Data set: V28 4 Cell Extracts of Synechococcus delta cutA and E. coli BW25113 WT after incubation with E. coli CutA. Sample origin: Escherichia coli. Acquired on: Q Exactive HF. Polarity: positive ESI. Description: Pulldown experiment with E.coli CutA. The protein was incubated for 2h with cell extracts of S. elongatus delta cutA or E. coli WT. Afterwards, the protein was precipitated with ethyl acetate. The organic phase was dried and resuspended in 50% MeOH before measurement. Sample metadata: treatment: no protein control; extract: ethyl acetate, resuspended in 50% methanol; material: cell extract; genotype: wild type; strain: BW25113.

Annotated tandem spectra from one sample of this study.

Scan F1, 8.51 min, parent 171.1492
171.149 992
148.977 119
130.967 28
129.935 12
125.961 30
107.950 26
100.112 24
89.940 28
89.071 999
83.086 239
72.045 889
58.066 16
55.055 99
C9H19N2O+; most likely C9H18N2O as [M+H]+. No structure assigned.
Fragment ions: 171.149 = C9H19N2O+ (precursor); 89.071 = C3H9N2O+ (C6H10 lost); 83.086 = C6H11+ (C3H8N2O lost); 72.045 = C3H6NO+ (C6H13N lost); 55.055 = C4H7+
Ranked candidates for C9H18N2O [M+H]+: 3-Cyclohexyl-1,1-dimethylurea, CN(C)C(=O)NC1CCCCC1: 0.28; none of these: 0.72

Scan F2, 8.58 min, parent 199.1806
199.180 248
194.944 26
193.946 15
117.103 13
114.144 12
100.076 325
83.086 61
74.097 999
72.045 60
C11H23N2O+; most likely C11H22N2O as [M+H]+. No structure assigned. Likely class: Organic carbonic acids and derivatives.
Fragment ions: 199.180 = C11H23N2O+ (precursor); 100.076 = C5H10NO+ (C6H13N lost); 83.086 = C6H11+; 74.097 = C4H12N+; 72.045 = C3H6NO+
Ranked candidates for C11H22N2O [M+H]+: 3-cyclohexyl-1,1-diethylurea, CCN(CC)C(=O)NC1CCCCC1: 0.20; none of these: 0.80

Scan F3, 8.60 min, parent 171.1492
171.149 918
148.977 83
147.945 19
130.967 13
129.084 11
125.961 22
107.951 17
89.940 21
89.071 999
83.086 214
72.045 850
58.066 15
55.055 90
C9H19N2O+; most likely C9H18N2O as [M+H]+. No structure assigned.
Fragment ions: 171.149 = C9H19N2O+ (precursor); 89.071 = C3H9N2O+ (C6H10 lost); 83.086 = C6H11+ (C3H8N2O lost); 72.045 = C3H6NO+ (C6H13N lost); 55.055 = C4H7+
Ranked candidates for C9H18N2O [M+H]+: 3-Cyclohexyl-1,1-dimethylurea, CN(C)C(=O)NC1CCCCC1: 0.28; none of these: 0.72

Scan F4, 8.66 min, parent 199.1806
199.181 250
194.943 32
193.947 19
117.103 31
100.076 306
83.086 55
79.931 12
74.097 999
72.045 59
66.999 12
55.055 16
C11H23N2O+; most likely C11H22N2O as [M+H]+. No structure assigned. Likely class: Organic carbonic acids and derivatives.
Fragment ions: 199.181 = C11H23N2O+ (precursor); 100.076 = C5H10NO+ (C6H13N lost); 83.086 = C6H11+; 74.097 = C4H12N+; 72.045 = C3H6NO+
Ranked candidates for C11H22N2O [M+H]+: 3-cyclohexyl-1,1-diethylurea, CCN(CC)C(=O)NC1CCCCC1: 0.20; none of these: 0.80

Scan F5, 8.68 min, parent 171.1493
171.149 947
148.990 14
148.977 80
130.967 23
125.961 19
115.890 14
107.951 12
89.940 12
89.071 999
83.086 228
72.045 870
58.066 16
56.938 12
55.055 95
C9H19N2O+; most likely C9H18N2O as [M+H]+. No structure assigned.
Fragment ions: 171.149 = C9H19N2O+ (precursor); 89.071 = C3H9N2O+ (C6H10 lost); 83.086 = C6H11+ (C3H8N2O lost); 72.045 = C3H6NO+ (C6H13N lost); 55.055 = C4H7+
Ranked candidates for C9H18N2O [M+H]+: 3-Cyclohexyl-1,1-dimethylurea, CN(C)C(=O)NC1CCCCC1: 0.28; none of these: 0.72

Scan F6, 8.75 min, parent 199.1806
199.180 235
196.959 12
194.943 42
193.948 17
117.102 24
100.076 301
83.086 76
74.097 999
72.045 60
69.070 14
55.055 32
C11H23N2O+; most likely C11H22N2O as [M+H]+. No structure assigned.
Fragment ions: 199.180 = C11H23N2O+ (precursor); 100.076 = C5H10NO+ (C6H13N lost); 83.086 = C6H11+; 74.097 = C4H12N+; 72.045 = C3H6NO+
Ranked candidates for C11H22N2O [M+H]+: 3-cyclohexyl-1,1-diethylurea, CCN(CC)C(=O)NC1CCCCC1: 0.20; none of these: 0.80

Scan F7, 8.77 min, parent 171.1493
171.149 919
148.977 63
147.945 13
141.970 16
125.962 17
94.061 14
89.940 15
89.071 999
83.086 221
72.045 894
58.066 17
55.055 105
C9H19N2O+; most likely C9H18N2O as [M+H]+. No structure assigned.
Fragment ions: 171.149 = C9H19N2O+ (precursor); 89.071 = C3H9N2O+ (C6H10 lost); 83.086 = C6H11+ (C3H8N2O lost); 72.045 = C3H6NO+ (C6H13N lost); 55.055 = C4H7+
Ranked candidates for C9H18N2O [M+H]+: 3-Cyclohexyl-1,1-dimethylurea, CN(C)C(=O)NC1CCCCC1: 0.28; none of these: 0.72

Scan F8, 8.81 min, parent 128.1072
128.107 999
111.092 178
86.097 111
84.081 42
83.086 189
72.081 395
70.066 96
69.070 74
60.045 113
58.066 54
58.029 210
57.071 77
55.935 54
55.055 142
Ion formula C7H14NO+; adduct and structure open.
Fragment ions: 128.107 = C7H14NO+ (precursor); 86.097 = C5H12N+ (C2H2O lost); 84.081 = C5H10N+ (C2H4O lost); 83.086 = C6H11+ (CH3NO lost); 72.081 = C4H10N+ (C3H4O lost); 70.066 = C4H8N+ (C3H6O lost); 69.070 = C5H9+ (C2H5NO lost); 60.045 = C2H6NO+ (C5H8 lost); 58.066 = C3H8N+ (C4H6O lost); 58.029 = C2H4NO+ (C5H10 lost); 57.071 = C4H9+ (C3H5NO lost); 55.055 = C4H7+ (C3H7NO lost)

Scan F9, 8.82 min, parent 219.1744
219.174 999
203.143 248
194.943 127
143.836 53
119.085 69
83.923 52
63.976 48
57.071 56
Ion formula C15H23O+; adduct and structure open.
Fragment ions: 219.174 = C15H23O+ (precursor); 203.143 = C14H19O+ (CH4 lost); 119.085 = C9H11+; 57.071 = C4H9+
Ranked candidates for C15H22O [M+H]+: 3,5-Di-tert-butylbenzaldehyde, CC(C)(C)c1cc(C=O)cc(C(C)(C)C)c1: 0.11; none of these: 0.89

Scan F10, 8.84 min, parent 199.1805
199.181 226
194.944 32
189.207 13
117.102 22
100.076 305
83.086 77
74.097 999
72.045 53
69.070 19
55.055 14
C11H23N2O+; most likely C11H22N2O as [M+H]+. No structure assigned. Likely class: Organic carbonic acids and derivatives.
Fragment ions: 199.181 = C11H23N2O+ (precursor); 100.076 = C5H10NO+ (C6H13N lost); 83.086 = C6H11+; 74.097 = C4H12N+; 72.045 = C3H6NO+
Ranked candidates for C11H22N2O [M+H]+: 3-cyclohexyl-1,1-diethylurea, CCN(CC)C(=O)NC1CCCCC1: 0.20; none of these: 0.80

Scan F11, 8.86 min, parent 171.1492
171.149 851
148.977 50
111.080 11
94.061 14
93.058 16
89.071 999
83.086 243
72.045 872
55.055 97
C9H19N2O+; most likely C9H18N2O as [M+H]+. No structure assigned.
Fragment ions: 171.149 = C9H19N2O+ (precursor); 89.071 = C3H9N2O+ (C6H10 lost); 83.086 = C6H11+ (C3H8N2O lost); 72.045 = C3H6NO+ (C6H13N lost); 55.055 = C4H7+
Ranked candidates for C9H18N2O [M+H]+: 3-Cyclohexyl-1,1-dimethylurea, CN(C)C(=O)NC1CCCCC1: 0.28; none of these: 0.72

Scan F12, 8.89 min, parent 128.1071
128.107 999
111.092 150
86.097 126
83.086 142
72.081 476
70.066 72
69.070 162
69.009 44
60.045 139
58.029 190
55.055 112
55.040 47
Ion formula C7H14NO+; adduct and structure open.
Fragment ions: 128.107 = C7H14NO+ (precursor); 86.097 = C5H12N+ (C2H2O lost); 83.086 = C6H11+ (CH3NO lost); 72.081 = C4H10N+ (C3H4O lost); 70.066 = C4H8N+ (C3H6O lost); 69.070 = C5H9+ (C2H5NO lost); 60.045 = C2H6NO+ (C5H8 lost); 58.029 = C2H4NO+ (C5H10 lost); 55.055 = C4H7+ (C3H7NO lost)

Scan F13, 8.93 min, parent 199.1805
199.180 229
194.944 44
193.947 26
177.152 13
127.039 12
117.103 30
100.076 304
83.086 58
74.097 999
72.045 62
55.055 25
C11H23N2O+; most likely C11H22N2O as [M+H]+. No structure assigned. Likely class: Organic carbonic acids and derivatives.
Fragment ions: 199.180 = C11H23N2O+ (precursor); 100.076 = C5H10NO+ (C6H13N lost); 83.086 = C6H11+; 74.097 = C4H12N+; 72.045 = C3H6NO+
Ranked candidates for C11H22N2O [M+H]+: 3-cyclohexyl-1,1-diethylurea, CCN(CC)C(=O)NC1CCCCC1: 0.20; none of these: 0.80

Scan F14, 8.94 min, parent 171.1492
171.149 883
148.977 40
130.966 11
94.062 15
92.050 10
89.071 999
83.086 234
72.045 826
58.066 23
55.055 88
C9H19N2O+; most likely C9H18N2O as [M+H]+. No structure assigned.
Fragment ions: 171.149 = C9H19N2O+ (precursor); 89.071 = C3H9N2O+ (C6H10 lost); 83.086 = C6H11+ (C3H8N2O lost); 72.045 = C3H6NO+ (C6H13N lost); 55.055 = C4H7+
Ranked candidates for C9H18N2O [M+H]+: 3-Cyclohexyl-1,1-dimethylurea, CN(C)C(=O)NC1CCCCC1: 0.28; none of these: 0.72

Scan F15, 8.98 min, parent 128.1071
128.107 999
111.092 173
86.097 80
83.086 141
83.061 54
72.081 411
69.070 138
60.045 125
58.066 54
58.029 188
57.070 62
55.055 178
Ion formula C7H14NO+; adduct and structure open.
Fragment ions: 128.107 = C7H14NO+ (precursor); 86.097 = C5H12N+ (C2H2O lost); 83.086 = C6H11+ (CH3NO lost); 72.081 = C4H10N+ (C3H4O lost); 69.070 = C5H9+ (C2H5NO lost); 60.045 = C2H6NO+ (C5H8 lost); 58.066 = C3H8N+ (C4H6O lost); 58.029 = C2H4NO+ (C5H10 lost); 57.070 = C4H9+ (C3H5NO lost); 55.055 = C4H7+ (C3H7NO lost)

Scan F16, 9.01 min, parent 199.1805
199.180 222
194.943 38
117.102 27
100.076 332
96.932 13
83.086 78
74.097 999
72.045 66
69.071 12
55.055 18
C11H23N2O+; most likely C11H22N2O as [M+H]+. No structure assigned. Likely class: Organic carbonic acids and derivatives.
Fragment ions: 199.180 = C11H23N2O+ (precursor); 100.076 = C5H10NO+ (C6H13N lost); 83.086 = C6H11+; 74.097 = C4H12N+; 72.045 = C3H6NO+
Ranked candidates for C11H22N2O [M+H]+: 3-cyclohexyl-1,1-diethylurea, CCN(CC)C(=O)NC1CCCCC1: 0.20; none of these: 0.80

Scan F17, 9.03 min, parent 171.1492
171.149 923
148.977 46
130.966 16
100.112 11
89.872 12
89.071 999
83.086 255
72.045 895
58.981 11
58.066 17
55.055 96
C9H19N2O+; most likely C9H18N2O as [M+H]+. No structure assigned.
Fragment ions: 171.149 = C9H19N2O+ (precursor); 89.071 = C3H9N2O+ (C6H10 lost); 83.086 = C6H11+ (C3H8N2O lost); 72.045 = C3H6NO+ (C6H13N lost); 55.055 = C4H7+
Ranked candidates for C9H18N2O [M+H]+: 3-Cyclohexyl-1,1-dimethylurea, CN(C)C(=O)NC1CCCCC1: 0.28; none of these: 0.72

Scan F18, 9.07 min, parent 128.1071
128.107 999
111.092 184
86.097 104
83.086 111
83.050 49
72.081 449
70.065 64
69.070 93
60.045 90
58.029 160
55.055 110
Ion formula C7H14NO+; adduct and structure open.
Fragment ions: 128.107 = C7H14NO+ (precursor); 86.097 = C5H12N+ (C2H2O lost); 83.086 = C6H11+ (CH3NO lost); 83.050 = C5H7O+ (C2H7N lost); 72.081 = C4H10N+ (C3H4O lost); 70.065 = C4H8N+ (C3H6O lost); 69.070 = C5H9+ (C2H5NO lost); 60.045 = C2H6NO+ (C5H8 lost); 58.029 = C2H4NO+ (C5H10 lost); 55.055 = C4H7+ (C3H7NO lost)

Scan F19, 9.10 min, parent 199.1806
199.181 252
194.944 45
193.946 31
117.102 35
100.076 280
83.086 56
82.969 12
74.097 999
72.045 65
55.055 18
C11H23N2O+; most likely C11H22N2O as [M+H]+. No structure assigned.
Fragment ions: 199.181 = C11H23N2O+ (precursor); 100.076 = C5H10NO+ (C6H13N lost); 83.086 = C6H11+; 74.097 = C4H12N+; 72.045 = C3H6NO+
Ranked candidates for C11H22N2O [M+H]+: 3-cyclohexyl-1,1-diethylurea, CCN(CC)C(=O)NC1CCCCC1: 0.20; none of these: 0.80

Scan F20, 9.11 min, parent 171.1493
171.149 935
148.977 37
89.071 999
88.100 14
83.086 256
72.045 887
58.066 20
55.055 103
C9H19N2O+; most likely C9H18N2O as [M+H]+. No structure assigned.
Fragment ions: 171.149 = C9H19N2O+ (precursor); 89.071 = C3H9N2O+ (C6H10 lost); 83.086 = C6H11+ (C3H8N2O lost); 72.045 = C3H6NO+ (C6H13N lost); 55.055 = C4H7+
Ranked candidates for C9H18N2O [M+H]+: 3-Cyclohexyl-1,1-dimethylurea, CN(C)C(=O)NC1CCCCC1: 0.28; none of these: 0.72

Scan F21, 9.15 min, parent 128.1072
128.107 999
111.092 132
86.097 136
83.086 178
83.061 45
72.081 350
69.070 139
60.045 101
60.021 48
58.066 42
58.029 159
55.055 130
Ion formula C7H14NO+; adduct and structure open.
Fragment ions: 128.107 = C7H14NO+ (precursor); 86.097 = C5H12N+ (C2H2O lost); 83.086 = C6H11+ (CH3NO lost); 72.081 = C4H10N+ (C3H4O lost); 69.070 = C5H9+ (C2H5NO lost); 60.045 = C2H6NO+ (C5H8 lost); 58.066 = C3H8N+ (C4H6O lost); 58.029 = C2H4NO+ (C5H10 lost); 55.055 = C4H7+ (C3H7NO lost)

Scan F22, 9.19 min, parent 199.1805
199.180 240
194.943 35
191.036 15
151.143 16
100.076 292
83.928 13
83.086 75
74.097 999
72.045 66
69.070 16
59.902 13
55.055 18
C11H23N2O+; most likely C11H22N2O as [M+H]+. No structure assigned. Likely class: Organic carbonic acids and derivatives.
Fragment ions: 199.180 = C11H23N2O+ (precursor); 100.076 = C5H10NO+ (C6H13N lost); 83.086 = C6H11+; 74.097 = C4H12N+; 72.045 = C3H6NO+
Ranked candidates for C11H22N2O [M+H]+: 3-cyclohexyl-1,1-diethylurea, CCN(CC)C(=O)NC1CCCCC1: 0.20; none of these: 0.80

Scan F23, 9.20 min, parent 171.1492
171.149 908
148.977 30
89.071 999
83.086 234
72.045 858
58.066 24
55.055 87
C9H19N2O+; most likely C9H18N2O as [M+H]+. No structure assigned.
Fragment ions: 171.149 = C9H19N2O+ (precursor); 89.071 = C3H9N2O+ (C6H10 lost); 83.086 = C6H11+ (C3H8N2O lost); 72.045 = C3H6NO+ (C6H13N lost); 55.055 = C4H7+
Ranked candidates for C9H18N2O [M+H]+: 3-Cyclohexyl-1,1-dimethylurea, CN(C)C(=O)NC1CCCCC1: 0.28; none of these: 0.72

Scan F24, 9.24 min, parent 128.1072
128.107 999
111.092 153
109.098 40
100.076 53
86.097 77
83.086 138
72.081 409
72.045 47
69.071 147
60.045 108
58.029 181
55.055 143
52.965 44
Ion formula C7H14NO+; adduct and structure open.
Fragment ions: 128.107 = C7H14NO+ (precursor); 100.076 = C5H10NO+ (C2H4 lost); 86.097 = C5H12N+ (C2H2O lost); 83.086 = C6H11+ (CH3NO lost); 72.081 = C4H10N+ (C3H4O lost); 72.045 = C3H6NO+ (C4H8 lost); 69.071 = C5H9+ (C2H5NO lost); 60.045 = C2H6NO+ (C5H8 lost); 58.029 = C2H4NO+ (C5H10 lost); 55.055 = C4H7+ (C3H7NO lost)

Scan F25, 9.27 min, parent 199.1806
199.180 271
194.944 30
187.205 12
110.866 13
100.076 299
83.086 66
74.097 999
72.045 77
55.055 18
C11H23N2O+; most likely C11H22N2O as [M+H]+. No structure assigned. Likely class: Organic carbonic acids and derivatives.
Fragment ions: 199.180 = C11H23N2O+ (precursor); 100.076 = C5H10NO+ (C6H13N lost); 83.086 = C6H11+; 74.097 = C4H12N+; 72.045 = C3H6NO+
Ranked candidates for C11H22N2O [M+H]+: 3-cyclohexyl-1,1-diethylurea, CCN(CC)C(=O)NC1CCCCC1: 0.20; none of these: 0.80

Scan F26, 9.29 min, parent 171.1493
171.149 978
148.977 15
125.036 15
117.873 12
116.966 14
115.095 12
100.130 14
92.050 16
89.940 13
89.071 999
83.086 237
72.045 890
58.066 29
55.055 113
C9H19N2O+; most likely C9H18N2O as [M+H]+. No structure assigned.
Fragment ions: 171.149 = C9H19N2O+ (precursor); 89.071 = C3H9N2O+ (C6H10 lost); 83.086 = C6H11+ (C3H8N2O lost); 72.045 = C3H6NO+ (C6H13N lost); 55.055 = C4H7+
Ranked candidates for C9H18N2O [M+H]+: 3-Cyclohexyl-1,1-dimethylurea, CN(C)C(=O)NC1CCCCC1: 0.28; none of these: 0.72

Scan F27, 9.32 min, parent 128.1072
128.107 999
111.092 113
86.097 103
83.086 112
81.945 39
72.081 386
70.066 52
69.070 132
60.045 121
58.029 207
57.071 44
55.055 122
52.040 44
Ion formula C7H14NO+; adduct and structure open.
Fragment ions: 128.107 = C7H14NO+ (precursor); 86.097 = C5H12N+ (C2H2O lost); 83.086 = C6H11+ (CH3NO lost); 72.081 = C4H10N+ (C3H4O lost); 70.066 = C4H8N+ (C3H6O lost); 69.070 = C5H9+ (C2H5NO lost); 60.045 = C2H6NO+ (C5H8 lost); 58.029 = C2H4NO+ (C5H10 lost); 57.071 = C4H9+ (C3H5NO lost); 55.055 = C4H7+ (C3H7NO lost)

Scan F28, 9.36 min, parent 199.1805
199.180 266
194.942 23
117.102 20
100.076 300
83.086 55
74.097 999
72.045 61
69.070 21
C11H23N2O+; most likely C11H22N2O as [M+H]+. No structure assigned. Likely class: Organic carbonic acids and derivatives.
Fragment ions: 199.180 = C11H23N2O+ (precursor); 100.076 = C5H10NO+ (C6H13N lost); 83.086 = C6H11+; 74.097 = C4H12N+; 72.045 = C3H6NO+
Ranked candidates for C11H22N2O [M+H]+: 3-cyclohexyl-1,1-diethylurea, CCN(CC)C(=O)NC1CCCCC1: 0.20; none of these: 0.80

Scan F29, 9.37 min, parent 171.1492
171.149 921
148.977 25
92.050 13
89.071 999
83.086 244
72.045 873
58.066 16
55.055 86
C9H19N2O+; most likely C9H18N2O as [M+H]+. No structure assigned.
Fragment ions: 171.149 = C9H19N2O+ (precursor); 89.071 = C3H9N2O+ (C6H10 lost); 83.086 = C6H11+ (C3H8N2O lost); 72.045 = C3H6NO+ (C6H13N lost); 55.055 = C4H7+
Ranked candidates for C9H18N2O [M+H]+: 3-Cyclohexyl-1,1-dimethylurea, CN(C)C(=O)NC1CCCCC1: 0.28; none of these: 0.72

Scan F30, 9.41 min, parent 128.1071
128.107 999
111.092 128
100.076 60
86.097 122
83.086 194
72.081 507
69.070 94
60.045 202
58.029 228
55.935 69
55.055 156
Ion formula C7H14NO+; adduct and structure open.
Fragment ions: 128.107 = C7H14NO+ (precursor); 100.076 = C5H10NO+ (C2H4 lost); 86.097 = C5H12N+ (C2H2O lost); 83.086 = C6H11+ (CH3NO lost); 72.081 = C4H10N+ (C3H4O lost); 69.070 = C5H9+ (C2H5NO lost); 60.045 = C2H6NO+ (C5H8 lost); 58.029 = C2H4NO+ (C5H10 lost); 55.055 = C4H7+ (C3H7NO lost)

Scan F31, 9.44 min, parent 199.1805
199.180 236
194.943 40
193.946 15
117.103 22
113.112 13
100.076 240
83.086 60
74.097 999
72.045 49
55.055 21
C11H23N2O+; most likely C11H22N2O as [M+H]+. No structure assigned. Likely class: Organic carbonic acids and derivatives.
Fragment ions: 199.180 = C11H23N2O+ (precursor); 100.076 = C5H10NO+ (C6H13N lost); 83.086 = C6H11+; 74.097 = C4H12N+; 72.045 = C3H6NO+
Ranked candidates for C11H22N2O [M+H]+: 3-cyclohexyl-1,1-diethylurea, CCN(CC)C(=O)NC1CCCCC1: 0.20; none of these: 0.80

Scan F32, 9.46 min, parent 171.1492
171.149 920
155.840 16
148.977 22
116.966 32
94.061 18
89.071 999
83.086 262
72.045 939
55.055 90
C9H19N2O+; most likely C9H18N2O as [M+H]+. No structure assigned.
Fragment ions: 171.149 = C9H19N2O+ (precursor); 89.071 = C3H9N2O+ (C6H10 lost); 83.086 = C6H11+ (C3H8N2O lost); 72.045 = C3H6NO+ (C6H13N lost); 55.055 = C4H7+
Ranked candidates for C9H18N2O [M+H]+: 3-Cyclohexyl-1,1-dimethylurea, CN(C)C(=O)NC1CCCCC1: 0.28; none of these: 0.72

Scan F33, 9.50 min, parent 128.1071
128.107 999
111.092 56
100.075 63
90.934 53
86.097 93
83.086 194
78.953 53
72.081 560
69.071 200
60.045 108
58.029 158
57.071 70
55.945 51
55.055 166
Ion formula C7H14NO+; adduct and structure open.
Fragment ions: 128.107 = C7H14NO+ (precursor); 100.075 = C5H10NO+ (C2H4 lost); 86.097 = C5H12N+ (C2H2O lost); 83.086 = C6H11+ (CH3NO lost); 72.081 = C4H10N+ (C3H4O lost); 69.071 = C5H9+ (C2H5NO lost); 60.045 = C2H6NO+ (C5H8 lost); 58.029 = C2H4NO+ (C5H10 lost); 57.071 = C4H9+ (C3H5NO lost); 55.055 = C4H7+ (C3H7NO lost)
